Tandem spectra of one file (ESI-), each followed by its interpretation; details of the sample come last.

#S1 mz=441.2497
59.014  1000 = C2H3O2-
71.014  57 = C3H3O2-
Interpretation: The ion is C23H37O8-. Collision energy 27.5.

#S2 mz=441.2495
59.014  1000 = C2H3O2-
71.014  71 = C3H3O2-
101.024  48 = C4H5O3-
Interpretation: The ion is C23H37O8-. Collision energy 27.5.

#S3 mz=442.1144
264.103  1000 = C17H14NO2-
116.051  694 = C8H6N-
115.004  259 = C4H3O4-
308.093  223 = C18H14NO4-
71.014  187 = C3H3O2-
133.014  178 = C4H5O5-
265.106  97
109.030  83 = C6H5O2-
147.045  63 = C9H7O2-
Interpretation: Ion C22H20NO9-; neutral C22H21NO9, RDBE 13; structure open. Collision energy 27.5.

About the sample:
Species named by the depositors: Raphanus sativus
Instrument: Q Exactive
Title: Reference metabolome of Raphanus sativus, several tissues, redundant spectra removed
